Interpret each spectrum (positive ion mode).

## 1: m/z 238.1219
strong (>30%): 238.1223 [C16H16NO+ (precursor)]
medium (5-30%): 105.0337 [C7H5O+] 117.0700 [C9H9+] 122.0601 [C7H8NO+]
weak (<5%): 79.0546 [C6H7+]
Annotation: The ion is C16H16NO+. Possibly formed in the source. (p = 0.93). Eluted at 870 s.

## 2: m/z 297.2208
strong (>30%): 297.2208 [C21H29O+ (precursor)]
medium (5-30%): 109.1014 [C8H13+] 121.1013 131.0855 [C10H11+] 155.0852 [C12H11+] 157.1011 [C12H13+] 173.0962 [C12H13O+] 209.1322 [C16H17+ (loss of C5H12O)] 223.1478 [C17H19+ (loss of C4H10O)] 253.1951 [C19H25+ (loss of C2H4O)] 279.2102 [C21H27+ (loss of H2O)]
weak (<5%): 133.1012 [C10H13+] 173.1324 [C13H17+] 175.1117 [C12H15O+]
Annotation: The ion is C21H29O+. (p = 1.00). Eluted at 880 s.

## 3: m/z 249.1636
strong (>30%): 249.1634 [C19H21+ (precursor)]
medium (5-30%): 155.0853 [C12H11+ (loss of C7H10)] 193.1010 [C15H13+ (loss of C4H8)] 207.1165 [C16H15+ (loss of C3H6)]
weak (<5%): 69.0703 [C5H9+] 81.0702 [C6H9+] 119.0855 [C9H11+] 137.0596 167.0853 [C13H11+ (loss of C6H10)] 169.1008 [C13H13+ (loss of C6H8)] 179.0853 [C14H11+ (loss of C5H10)] 181.1012 [C14H13+ (loss of C5H8)] 221.1321 [C17H17+ (loss of C2H4)] 231.1740
Annotation: The ion is C19H21+. (p = 0.94). Eluted at 854 s.

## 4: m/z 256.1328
strong (>30%): 105.0337 [C7H5O+] 117.0700 [C9H9+] 134.0964 [C9H12N+] 256.1328 [C16H18NO2+ (precursor)]
medium (5-30%): 91.0546 [C7H7+] 238.1223 [C16H16NO+ (loss of H2O)] 239.1062 [C16H15O2+ (loss of NH3)]
weak (<5%): 122.0600 [C7H8NO+]
Annotation: The ion is C16H18NO2+. Class: Benzene and substituted derivatives. Possibly formed in the source. (p = 1.00). Eluted at 871 s.

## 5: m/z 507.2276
strong (>30%): 238.1223 [C16H16NO+] 256.1328 [C16H18NO2+]
medium (5-30%): 105.0336 [C7H5O+ benzoyl] 117.0700 [C9H9+] 224.1066 [C15H14NO+] 252.1015 [C16H14NO2+]
weak (<5%): 134.0963 [C9H12N+]
Annotation: [M+H]+, C32H30N2O4, C(Cc1ccccc1)(NC(=O)c1ccccc1)C(=O)OCC(Cc1ccccc1)NC(=O)c1ccccc1, Asperphenamate [level 2]. Class: Carboxylic acids and derivatives. Eluted at 869 s.

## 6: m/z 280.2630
strong (>30%): 81.0704 [C6H9+] 95.0859 [C7H11+] 245.2259 [C18H29+ (loss of H2O + NH3)] 263.2366 [C18H31O+ (loss of NH3)] 280.2630 [C18H34NO+ (precursor)]
medium (5-30%): 69.0704 [C5H9+] 83.0861 [C6H11+] 97.1015 [C7H13+] 109.1014 [C8H13+] 121.1012 123.1167 [C9H15+] 135.1169 [C10H15+] 147.1167 [C11H15+] 165.1635 [C12H21+]
Annotation: The ion is C18H34NO+. (p = 1.00). Eluted at 880 s.

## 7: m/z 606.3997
strong (>30%): 327.2310 [C22H31O2+] 409.3092 [C28H41O2+]
medium (5-30%): 83.0858 [C6H11+] 111.0805 [C7H11O+] 123.1167 [C9H15+] 251.1775 267.1740 [C19H23O+] 269.1896 [C19H25O+] 291.2099 [C22H27+] 299.2359 [C21H31O+] 309.2211 [C22H29O+]
weak (<5%): 113.0960 [C7H13O+] 141.1143 196.0121
Annotation: C34H56NO8+; most likely C34H52O8 as [M+NH4]+. No structure assigned. Class: Steroids and steroid derivatives. (p = 0.97). Eluted at 847 s.

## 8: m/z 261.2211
strong (>30%): 243.2104 [C18H27+ (loss of H2O)] 261.2209 [C18H29O+ (precursor)]
medium (5-30%): 85.0652 [C5H9O+] 95.0859 [C7H11+] 109.1011 [C8H13+] 173.1322 [C13H17+ (loss of C5H12O)] 177.1635 [C13H21+ (loss of C5H8O)] 187.1476 [C14H19+ (loss of C4H10O)] 203.1791 [C15H23+ (loss of C3H6O)]
weak (<5%): 121.1014 123.1167 [C9H15+] 161.1325 [C12H17+] 201.1638 [C15H21+ (loss of C3H8O)] 217.1946 [C16H25+ (loss of C2H4O)]
Annotation: The ion is C18H29O+. (p = 1.00). Eluted at 874 s.

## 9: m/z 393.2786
strong (>30%): 199.1116 [C14H15O+] 375.2679 [C27H35O+ (loss of H2O)] 393.2776 [C27H37O2+ (precursor)]
medium (5-30%): 99.0806 [C6H11O+] 123.1167 [C9H15+] 207.1163 [C16H15+] 213.1267 [C15H17O+] 225.1270 [C16H17O+] 239.1417 253.1581 [C18H21O+] 265.1584 [C19H21O+] 267.1736 [C19H23O+]
weak (<5%): 109.1012 [C8H13+] 173.0958 [C12H13O+]
Annotation: The ion is C27H37O2+. (p = 0.99). Eluted at 824 s.

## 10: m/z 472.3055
strong (>30%): 391.2624 [C27H35O2+ (loss of CH7NO3)]
medium (5-30%): 99.0808 [C6H11O+] 127.1115 [C8H15O+] 155.0851 [C12H11+] 171.0803 [C12H11O+] 195.1166 [C15H15+] 211.1113 [C15H15O+] 213.1276 [C15H17O+] 265.1583 [C19H21O+] 301.1946 319.2050 373.2520 [C27H33O+ (loss of CH9NO4)] 437.2683 [C28H37O4+ (loss of H2O + NH3)] 472.3065 [C28H42NO5+ (precursor)]
Annotation: The ion is C28H42NO5+. (p = 1.00). Eluted at 847 s.

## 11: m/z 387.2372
strong (>30%): 277.2159 [C18H29O2+] 295.2265 [C18H31O3+ (loss of C2H4O4)]
medium (5-30%): 68.0517 259.2052 [C18H27O+] 323.2216 [C19H31O4+ (loss of CH2O2 + H2O)] 369.2780
weak (<5%): 68.0555 95.0855 [C7H11+] 107.0857 [C8H11+] 109.1015 [C8H13+] 121.1013 151.1115 [C10H15O+] 189.1123 [C9H17O4+] 341.2325 [C19H33O5+ (loss of CH2O2)]
Annotation: C20H35O7+; most likely C20H34O7 as [M+H]+. No structure assigned. (p = 0.76). Eluted at 858 s.

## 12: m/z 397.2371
strong (>30%): 151.0753 [C9H11O2+] 397.2361 [C25H33O4+ (precursor)]
medium (5-30%): 67.9830 205.1228 [C13H17O2+] 231.1372 [C15H19O2+]
weak (<5%): 93.0699 [C7H9+] 97.0646 [C6H9O+] 157.1008 [C12H13+] 187.1113 [C13H15O+] 227.1431 [C16H19O+] 265.1574 267.1739 [C19H23O+] 321.1867 379.2257 [C25H31O3+ (loss of H2O)]
Annotation: Tentative composition C25H33O4+. Possibly formed in the source. (p = 0.85). Eluted at 845 s.

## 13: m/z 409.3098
strong (>30%): 83.0860 [C6H11+] 111.0806 [C7H11O+] 269.1898 [C19H25O+] 309.2214 [C22H29O+] 327.2312 [C22H31O2+ (loss of C6H10)] 409.3103 [C28H41O2+ (precursor)]
medium (5-30%): 93.0702 [C7H9+] 95.0859 [C7H11+] 141.1272 [C9H17O+] 155.0854 [C12H11+] 157.1010 [C12H13+] 251.1785 [C19H23+] 267.1745 [C19H23O+] 299.2365 [C21H31O+]
Annotation: The ion is C28H41O2+. Class: Steroids and steroid derivatives. (p = 0.99) Co-elutes with scan 7, which gives this ion as a fragment: possibly formed in the source. Eluted at 848 s.

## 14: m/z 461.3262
strong (>30%): 269.1895 [C19H25O+]
medium (5-30%): 251.1784 [C19H23+] 425.3036 [C28H41O3+ (loss of 2 H2O)] 461.3286 [C28H45O5+ (precursor)]
weak (<5%): 145.1008 413.3029
Annotation: The ion is C28H45O5+. (p = 0.99). Eluted at 839 s.

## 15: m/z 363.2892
strong (>30%): 95.0859 [C7H11+] 121.1012 127.1117 [C8H15O+] 139.1116 [C9H15O+] 155.1065 [C9H15O2+] 175.1479 [C13H19+] 277.2162 [C18H29O2+ (loss of C5H10O)] 327.2675 [C23H35O+ (loss of 2 H2O)] 345.2775 363.2887 [C23H39O3+ (precursor)]
medium (5-30%): 109.1014 [C8H13+] 119.0858 [C9H11+] 133.1013 [C10H13+] 183.1375 [C11H19O2+]
Annotation: Tentative composition C23H39O3+. (p = 0.86). Eluted at 864 s.

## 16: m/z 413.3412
strong (>30%): 141.1272 [C9H17O+] 395.3307 [C28H43O+ (loss of H2O)] 413.3415 [C28H45O2+ (precursor)]
medium (5-30%): 57.0705 [C4H9+] 123.1169 [C9H15+] 127.1116 [C8H15O+] 133.1015 [C10H13+] 159.1165 [C12H15+] 255.2101 [C19H27+] 295.2415 [C22H31+]
weak (<5%): 121.1014 147.1167 [C11H15+] 213.1641 [C16H21+] 313.2516
Annotation: The ion is C28H45O2+. Class: Steroids and steroid derivatives. (p = 1.00). Eluted at 832 s.

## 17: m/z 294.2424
strong (>30%): 170.1174 [C9H16NO2+] 277.2158 [C18H29O2+ (loss of NH3)] 294.2427 [C18H32NO2+ (precursor)]
medium (5-30%): 67.0547 [C5H7+] 81.0703 [C6H9+] 93.0701 [C7H9+] 107.0857 [C8H11+] 109.1012 [C8H13+] 135.1167 [C10H15+] 147.1164 [C11H15+] 151.1116 [C10H15O+] 153.0907 [C9H13O2+] 259.2035 277.0993
Annotation: The ion is C18H32NO2+. Class: Fatty Acyls. (p = 0.98). Eluted at 875 s.

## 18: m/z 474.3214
strong (>30%): 267.1739 [C19H23O+]
medium (5-30%): 383.2577 [C25H35O3+ (loss of C3H9NO2)] 474.3217 [C28H44NO5+ (precursor)]
Annotation: C28H44NO5+; most likely C28H40O5 as [M+NH4]+. No structure assigned. Class: Steroids and steroid derivatives. (p = 0.98). Eluted at 889 s.

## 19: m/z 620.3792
strong (>30%): 267.1738 [C19H23O+] 405.2783 423.2887 [C28H39O3+]
medium (5-30%): 127.0752 [C7H11O2+] 155.0855 [C12H11+] 155.1064 [C9H15O2+] 171.0802 [C12H11O+] 269.1895 [C19H25O+] 387.2677 620.3834 [C34H54NO9+ (precursor)]
weak (<5%): 95.0857 [C7H11+] 147.0804 181.1007 249.1632 [C19H21+]
Annotation: C34H54NO9+; most likely C34H50O9 as [M+NH4]+. No structure assigned. Class: Steroids and steroid derivatives. (p = 0.98). Eluted at 817 s.

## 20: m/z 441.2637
strong (>30%): 267.1739 [C19H23O+] 441.2617 [C27H37O5+ (precursor)]
medium (5-30%): 67.8876 139.0752 [C8H11O2+] 173.0963 [C12H13O+] 181.0852 [C10H13O3+] 239.1791 [C18H23+] 249.1637 [C19H21+] 269.1894 [C19H25O+] 285.1847 [C19H25O2+] 395.2575 [C26H35O3+ (loss of CH2O2)] 423.2526 [C27H35O4+ (loss of H2O)]
weak (<5%): 133.1012 [C10H13+] 137.0960
Annotation: The ion is C27H37O5+. (p = 0.99). Eluted at 871 s.

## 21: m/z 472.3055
strong (>30%): 391.2625 [C27H35O2+ (loss of CH7NO3)]
medium (5-30%): 99.0808 [C6H11O+] 109.1013 [C8H13+] 127.1115 [C8H15O+] 155.0851 [C12H11+] 171.0803 [C12H11O+] 211.1120 [C15H15O+] 223.1108 [C16H15O+] 265.1583 [C19H21O+] 319.2051 347.2354 373.2523 [C27H33O+ (loss of CH9NO4)] 437.2677 [C28H37O4+ (loss of H2O + NH3)] 472.3080 [C28H42NO5+ (precursor)]
Annotation: The ion is C28H42NO5+. (p = 1.00). Eluted at 827 s.

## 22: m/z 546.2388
strong (>30%): 238.1224 [C16H16NO+] 263.1177 [C17H15N2O+]
medium (5-30%): 105.0337 [C7H5O+] 256.1330 [C16H18NO2+] 291.1124 [C18H15N2O2+]
weak (<5%): 117.0701 [C9H9+]
Annotation: The ion is C34H32N3O4+. (p = 0.98). Eluted at 847 s.

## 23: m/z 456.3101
strong (>30%): 267.1741 [C19H23O+] 439.2838 [C28H39O4+ (loss of NH3)]
medium (5-30%): 147.0803 [C10H11O+] 171.0789 173.0957 [C12H13O+] 377.2456 395.2575 [C26H35O3+ (loss of C2H7NO)] 403.2637 [C28H35O2+ (loss of 2 H2O + NH3)] 421.2711 456.3128 [C28H42NO4+ (precursor)]
weak (<5%): 85.0490 174.0119
Annotation: The ion is C28H42NO4+. Class: Steroids and steroid derivatives. (p = 1.00). Eluted at 854 s.

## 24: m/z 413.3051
strong (>30%): 267.1738 [C19H23O+] 413.3041 [C27H41O3+ (precursor)]
medium (5-30%): 99.0806 [C6H11O+] 127.1117 [C8H15O+] 155.0853 [C12H11+] 171.0803 [C12H11O+] 395.2926
Annotation: The ion is C27H41O3+. Class: Steroids and steroid derivatives. (p = 1.00). Eluted at 838 s.

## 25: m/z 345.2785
strong (>30%): 135.1166 [C10H15+] 217.1947 [C16H25+] 327.2664 345.2782 [C23H37O2+ (precursor)]
medium (5-30%): 81.0704 [C6H9+] 93.0701 [C7H9+] 95.0859 [C7H11+] 109.1014 [C8H13+] 121.1012 133.1011 [C10H13+] 149.1325 [C11H17+] 161.1323 [C12H17+] 201.1637 [C15H21+] 328.2034
Annotation: The ion is C23H37O2+. (p = 0.98). Eluted at 825 s.

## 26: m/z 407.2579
strong (>30%): 267.1740 [C19H23O+] 407.2545 [C27H35O3+ (precursor)]
medium (5-30%): 67.9869 123.0805 [C8H11O+] 135.0802 [C9H11O+] 155.0855 [C12H11+] 171.0800 [C12H11O+] 249.1625 389.2460
weak (<5%): 107.0855 121.0647 133.1010 145.1009 159.1165
Annotation: The ion is C27H35O3+. Class: Steroids and steroid derivatives. (p = 0.98). Eluted at 867 s.

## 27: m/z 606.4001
strong (>30%): 327.2316 [C22H31O2+] 409.3089 [C28H41O2+]
medium (5-30%): 67.9269 83.0859 [C6H11+] 251.1800 [C19H23+] 267.1741 [C19H23O+] 269.1900 [C19H25O+] 309.2209 [C22H29O+] 391.2971
weak (<5%): 113.0968 [C7H13O+] 339.8529
Annotation: C34H56NO8+; most likely C34H52O8 as [M+NH4]+. No structure assigned. Class: Steroids and steroid derivatives. (p = 0.97). Eluted at 809 s.

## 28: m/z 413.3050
strong (>30%): 267.1739 [C19H23O+] 413.3049 [C27H41O3+ (precursor)]
medium (5-30%): 99.0807 [C6H11O+] 127.1117 [C8H15O+] 155.0854 [C12H11+] 171.0805 [C12H11O+] 395.2937 [C27H39O2+ (loss of H2O)]
weak (<5%): 135.0803 249.1641
Annotation: The ion is C27H41O3+. Class: Steroids and steroid derivatives. (p = 1.00). Eluted at 807 s.

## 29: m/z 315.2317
strong (>30%): 315.2311 [C21H31O2+ (precursor)]
medium (5-30%): 81.0704 [C6H9+] 95.0858 [C7H11+] 107.0857 [C8H11+] 109.1013 [C8H13+] 111.0442 [C6H7O2+] 121.1012 123.1170 [C9H15+] 135.1168 [C10H15+] 149.1322 [C11H17+] 153.0909 [C9H13O2+] 245.1529 [C16H21O2+ (loss of C5H10)] 259.1689 [C17H23O2+ (loss of C4H8)] 297.2202
Annotation: The ion is C21H31O2+. (p = 1.00). Eluted at 875 s.

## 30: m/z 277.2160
strong (>30%): 277.2157 [C18H29O2+ (precursor)]
medium (5-30%): 67.0548 [C5H7+] 81.0703 [C6H9+] 93.0702 [C7H9+] 95.0495 [C6H7O+] 95.0858 [C7H11+] 107.0857 [C8H11+] 109.1013 [C8H13+] 121.1012 135.1167 [C10H15+] 149.1324 [C11H17+] 165.1272 [C11H17O+] 259.2051 [C18H27O+ (loss of H2O)]
weak (<5%): 79.0547 [C6H7+]
Annotation: The ion is C18H29O2+. Class: Fatty Acyls. (p = 1.00). Eluted at 858 s.

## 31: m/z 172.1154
strong (>30%): 57.0705 [C4H9+] 59.9908 [CH2NS+] 116.0529 [C5H10NS+ (loss of C4H8)]
weak (<5%): 172.1153 [C9H18NS+ (precursor)]
Annotation: C9H18NS+; most likely C9H17NS as [M+H]+. No structure assigned. (p = 0.96). Eluted at 841 s.
Ranked candidates for C9H17NS [M+H]+: 1-isothiocyanato-2,4,4-trimethylpentane, CC(CN=C=S)CC(C)(C)C: 0.14; CC(C)CCCCCN=C=S (in silico): 0.07; 1-isothiocyanatooctane, CCCCCCCCN=C=S: 0.05; not listed: 0.74

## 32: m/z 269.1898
strong (>30%): 251.1791 [C19H23+ (loss of H2O)] 269.1896 [C19H25O+ (precursor)]
medium (5-30%): 137.0960 [C9H13O+] 145.1011 [C11H13+] 157.1010 [C12H13+] 173.0963 [C12H13O+ (loss of C7H12)] 175.1119 [C12H15O+ (loss of C7H10)] 195.1165 [C15H15+ (loss of C4H10O)]
weak (<5%): 81.0703 [C6H9+] 85.0651 [C5H9O+] 123.0803 [C8H11O+] 159.1164 [C12H15+] 209.1324 [C16H17+ (loss of C3H8O)] 211.1482 [C16H19+ (loss of C3H6O)]
Annotation: The ion is C19H25O+. (p = 1.00). Eluted at 884 s.

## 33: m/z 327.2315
strong (>30%): 269.1892 [C19H25O+ (loss of C3H6O)] 309.2204 [C22H29O+ (loss of H2O)] 327.2309 [C22H31O2+ (precursor)]
medium (5-30%): 89.0601 95.0860 [C7H11+] 121.1014 133.0857 133.1010 [C10H13+] 145.1011 [C11H13+] 157.1010 [C12H13+] 159.1165 [C12H15+] 251.1793 [C19H23+ (loss of C3H8O2)] 269.2250 309.2566
Annotation: The ion is C22H31O2+. (p = 1.00). Eluted at 850 s.

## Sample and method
Species: Solanum capsicoides
Acquired on: Q Exactive Plus
Preparation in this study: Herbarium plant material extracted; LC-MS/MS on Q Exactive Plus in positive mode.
Material: herbarium plant specimen
Method: positive mode, Q Exactive Plus
Project: RFA Herbarium Solanum samples 2018
